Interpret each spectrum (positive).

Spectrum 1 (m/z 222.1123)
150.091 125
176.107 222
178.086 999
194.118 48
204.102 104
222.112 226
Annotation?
Fragments: 204.102 C12H14NO2+, 178.086 C10H12NO2+, 176.107 C11H14NO+, 150.091 C9H12NO+. Ion C12H16NO3+, likely [M+H]+ of C12H15NO3; structure open. Eluted at 581 s.

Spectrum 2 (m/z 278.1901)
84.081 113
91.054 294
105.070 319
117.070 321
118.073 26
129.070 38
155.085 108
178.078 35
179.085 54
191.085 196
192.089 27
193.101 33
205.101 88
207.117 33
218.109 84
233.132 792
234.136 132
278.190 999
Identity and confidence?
Putatively Amitriptyline (C20H23N, [M+H]+): CN(C)CCC=C1c2ccccc2CCc2ccccc21. Eluted at 606 s.

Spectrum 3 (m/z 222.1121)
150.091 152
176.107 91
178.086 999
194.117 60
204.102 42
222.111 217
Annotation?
Fragment formulas: 204.102 C12H14NO2+, 194.117 C11H16NO2+, 178.086 C10H12NO2+, 176.107 C11H14NO+, 150.091 C9H12NO+. Composition C12H16NO3+; not identified further. Eluted at 582 s.

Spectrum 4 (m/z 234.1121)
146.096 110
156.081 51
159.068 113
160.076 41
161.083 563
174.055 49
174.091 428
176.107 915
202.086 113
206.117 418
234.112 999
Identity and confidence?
Peaks explained: 206.117 C12H16NO2+, 176.107 C11H14NO+, 174.091 C11H12NO+. Composition C13H16NO3+; not identified further. Eluted at 583 s.

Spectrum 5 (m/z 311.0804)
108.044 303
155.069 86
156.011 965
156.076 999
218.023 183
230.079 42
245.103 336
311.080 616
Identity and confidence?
Main product ions: 245.103 C12H13N4O2+, 156.076 C6H10N3O2+, 156.011 C6H6NO2S+. Neutral formula C12H14N4O4S ([M+H]+); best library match Sulfadimethoxine, SMILES COc1cc(NS(=O)(=O)c2ccc(N)cc2)nc(OC)n1. Eluted at 550 s.

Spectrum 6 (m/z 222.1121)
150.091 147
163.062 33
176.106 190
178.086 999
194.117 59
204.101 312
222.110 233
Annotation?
Assigned ions: 204.101 C12H14NO2+, 194.117 C11H16NO2+, 178.086 C10H12NO2+, 176.106 C11H14NO+, 150.091 C9H12NO+. Ion C12H16NO3+, likely [M+H]+ of C12H15NO3; structure open. Eluted at 555 s.

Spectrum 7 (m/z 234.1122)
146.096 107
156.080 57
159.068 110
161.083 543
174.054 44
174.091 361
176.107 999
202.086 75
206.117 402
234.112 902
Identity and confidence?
Assigned ions: 206.117 C12H16NO2+, 176.107 C11H14NO+, 174.091 C11H12NO+, 146.096 C10H12N+. Composition C13H16NO3+; not identified further. Eluted at 601 s.

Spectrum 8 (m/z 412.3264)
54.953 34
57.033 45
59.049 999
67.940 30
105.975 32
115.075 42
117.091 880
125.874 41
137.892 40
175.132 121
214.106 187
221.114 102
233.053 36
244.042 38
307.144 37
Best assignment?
Ion C20H46NO7+, likely [M+NH4]+ of C20H42O7; structure open. Class: Organooxygen compounds. Eluted at 602 s.
Chance of each structure for C20H42O7 [M+NH4]+: 24% CCOC(C)COC(C)COC(C)COC(C)COC(C)COC(C)CO; 20% CCOCC(C)OCC(C)OCC(C)OCC(C)OCC(C)OCC(C)O; 56% not listed

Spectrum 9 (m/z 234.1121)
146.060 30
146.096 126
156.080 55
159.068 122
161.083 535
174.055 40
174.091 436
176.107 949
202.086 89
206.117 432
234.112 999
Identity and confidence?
Composition C13H16NO3+; not identified further. Eluted at 579 s.

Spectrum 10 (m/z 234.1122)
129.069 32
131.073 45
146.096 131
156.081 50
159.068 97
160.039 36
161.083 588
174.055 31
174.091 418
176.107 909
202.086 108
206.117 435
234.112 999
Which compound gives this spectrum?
Fragment formulas: 206.117 C12H16NO2+, 202.086 C12H12NO2+, 176.107 C11H14NO+, 174.091 C11H12NO+, 156.081 C11H10N+, 146.096 C10H12N+. Composition C13H16NO3+; not identified further. Eluted at 591 s.

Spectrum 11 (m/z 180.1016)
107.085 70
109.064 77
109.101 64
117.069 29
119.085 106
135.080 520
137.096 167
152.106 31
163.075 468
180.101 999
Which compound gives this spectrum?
Main product ions: 163.075 C10H11O2+, 135.080 C9H11O+. Composition C10H14NO2+; not identified further. Eluted at 559 s.

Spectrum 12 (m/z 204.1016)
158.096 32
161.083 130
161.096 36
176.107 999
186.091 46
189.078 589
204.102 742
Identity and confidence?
Fragments: 186.091 C12H12NO+, 176.107 C11H14NO+. Composition C12H14NO2+; not identified further. Eluted at 580 s.

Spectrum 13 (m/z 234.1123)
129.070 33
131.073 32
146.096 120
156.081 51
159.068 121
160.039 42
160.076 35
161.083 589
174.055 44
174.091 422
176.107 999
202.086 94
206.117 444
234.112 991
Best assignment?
Composition C13H16NO3+; not identified further. Eluted at 591 s.

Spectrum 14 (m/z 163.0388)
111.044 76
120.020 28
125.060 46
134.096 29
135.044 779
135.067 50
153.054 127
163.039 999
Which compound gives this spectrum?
Composition C9H7O3+; not identified further. Eluted at 567 s.

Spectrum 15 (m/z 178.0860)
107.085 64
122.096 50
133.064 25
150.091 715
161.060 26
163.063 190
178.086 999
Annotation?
Peaks explained: 150.091 C9H12NO+, 122.096 C8H12N+, 107.085 C8H11+. Ion C10H12NO2+, likely [M+H]+ of C10H11NO2; structure open. Eluted at 560 s.

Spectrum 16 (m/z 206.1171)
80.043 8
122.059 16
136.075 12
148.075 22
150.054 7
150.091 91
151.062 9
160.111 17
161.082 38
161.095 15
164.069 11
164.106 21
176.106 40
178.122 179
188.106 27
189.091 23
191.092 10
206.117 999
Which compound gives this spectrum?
Peaks explained: 178.122 C11H16NO+, 176.106 C11H14NO+, 150.091 C9H12NO+. Composition C12H16NO2+; not identified further. Eluted at 594 s.

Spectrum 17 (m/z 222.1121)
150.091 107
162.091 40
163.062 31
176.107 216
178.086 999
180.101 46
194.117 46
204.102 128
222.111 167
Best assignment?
Peaks explained: 178.086 C10H12NO2+, 176.107 C11H14NO+. Ion C12H16NO3+, likely [M+H]+ of C12H15NO3; structure open. Eluted at 554 s.

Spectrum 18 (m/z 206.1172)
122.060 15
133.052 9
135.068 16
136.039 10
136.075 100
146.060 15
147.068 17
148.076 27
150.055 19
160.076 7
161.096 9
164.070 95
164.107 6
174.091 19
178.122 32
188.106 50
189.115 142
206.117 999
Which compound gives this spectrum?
Fragments: 188.106 C12H14NO+, 178.122 C11H16NO+, 174.091 C11H12NO+, 164.070 C9H10NO2+, 148.076 C9H10NO+, 136.075 C8H10NO+. Composition C12H16NO2+; not identified further. Eluted at 574 s.

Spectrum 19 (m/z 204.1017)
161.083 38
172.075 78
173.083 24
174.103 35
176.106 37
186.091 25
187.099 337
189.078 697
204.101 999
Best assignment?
Assigned ions: 176.106 C11H14NO+, 172.075 C11H10NO+. Composition C12H14NO2+; not identified further. Eluted at 571 s.

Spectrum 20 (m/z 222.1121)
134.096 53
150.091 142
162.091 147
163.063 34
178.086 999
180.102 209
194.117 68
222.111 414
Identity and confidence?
Peaks explained: 180.102 C10H14NO2+, 178.086 C10H12NO2+, 162.091 C10H12NO+. Composition C12H16NO3+; not identified further. Eluted at 545 s.

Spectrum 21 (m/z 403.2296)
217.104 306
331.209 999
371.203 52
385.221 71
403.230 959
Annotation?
Fragments: 331.209 C15H32NaO6+, 217.104 C8H18NaO5+. Ion C18H36NaO8+, likely [M+Na]+ of C18H36O8; structure open. Eluted at 618 s.
Chance of each structure for C18H36O8 [M+Na]+: 9% CCC(C)COCCOCCOCCOCCOCCOCCC(=O)O; 5% CCCCCOCCOCCOCCOCCOCCOCCC(=O)O; 86% not listed

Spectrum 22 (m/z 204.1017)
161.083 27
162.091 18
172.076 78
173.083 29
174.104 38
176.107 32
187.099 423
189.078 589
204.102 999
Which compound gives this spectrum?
Composition C12H14NO2+; not identified further. Eluted at 570 s.

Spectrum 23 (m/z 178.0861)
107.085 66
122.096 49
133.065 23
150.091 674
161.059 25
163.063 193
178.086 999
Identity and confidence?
Assigned ions: 150.091 C9H12NO+, 122.096 C8H12N+, 107.085 C8H11+. Ion C10H12NO2+, likely [M+H]+ of C10H11NO2; structure open. Eluted at 562 s.

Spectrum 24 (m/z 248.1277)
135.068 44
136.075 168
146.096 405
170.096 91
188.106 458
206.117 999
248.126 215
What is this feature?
Peaks explained: 206.117 C12H16NO2+, 188.106 C12H14NO+. Ion C14H18NO3+, likely [M+H]+ of C14H17NO3; structure open. Eluted at 556 s.

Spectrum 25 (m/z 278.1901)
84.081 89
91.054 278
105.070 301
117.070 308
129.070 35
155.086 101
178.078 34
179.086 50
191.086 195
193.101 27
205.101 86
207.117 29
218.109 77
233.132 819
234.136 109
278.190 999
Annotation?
Main product ions: 233.132 C18H17+, 191.086 C15H11+, 155.086 C12H11+, 117.070 C9H9+, 105.070 C8H9+, 91.054 C7H7+. C20H23N, seen as [M+H]+. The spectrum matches Amitriptyline, CN(C)CCC=C1c2ccccc2CCc2ccccc21 (MSI level 2). Eluted at 615 s.

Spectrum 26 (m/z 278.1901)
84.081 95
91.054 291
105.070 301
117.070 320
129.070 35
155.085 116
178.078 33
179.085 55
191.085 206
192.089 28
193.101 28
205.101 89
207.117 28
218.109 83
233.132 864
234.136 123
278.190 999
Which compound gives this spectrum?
Neutral losses: C2H7N (dimethylamine or ethylamine) to 233.132. Level 2: Amitriptyline | C20H23N | [M+H]+ | CN(C)CCC=C1c2ccccc2CCc2ccccc21. Eluted at 614 s.

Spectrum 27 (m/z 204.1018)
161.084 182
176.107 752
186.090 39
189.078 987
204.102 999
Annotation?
Composition C12H14NO2+; not identified further. Eluted at 582 s.

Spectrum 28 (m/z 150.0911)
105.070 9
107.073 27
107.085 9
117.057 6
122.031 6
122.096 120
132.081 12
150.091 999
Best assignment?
Fragment formulas: 132.081 C9H10N+, 122.096 C8H12N+, 107.085 C8H11+, 105.070 C8H9+. Composition C9H12NO+; not identified further. Eluted at 563 s.

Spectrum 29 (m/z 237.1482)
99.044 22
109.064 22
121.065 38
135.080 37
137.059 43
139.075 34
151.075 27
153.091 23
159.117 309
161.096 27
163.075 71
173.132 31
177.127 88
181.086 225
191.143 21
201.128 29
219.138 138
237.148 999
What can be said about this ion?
Assigned ions: 219.138 C14H19O2+, 181.086 C10H13O3+, 177.127 C12H17O+, 163.075 C10H11O2+, 159.117 C12H15+, 137.059 C8H9O2+. Composition C14H21O3+; not identified further. Eluted at 604 s.

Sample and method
Mass spectrometer: Q Exactive
This injection: run type: blank
Project: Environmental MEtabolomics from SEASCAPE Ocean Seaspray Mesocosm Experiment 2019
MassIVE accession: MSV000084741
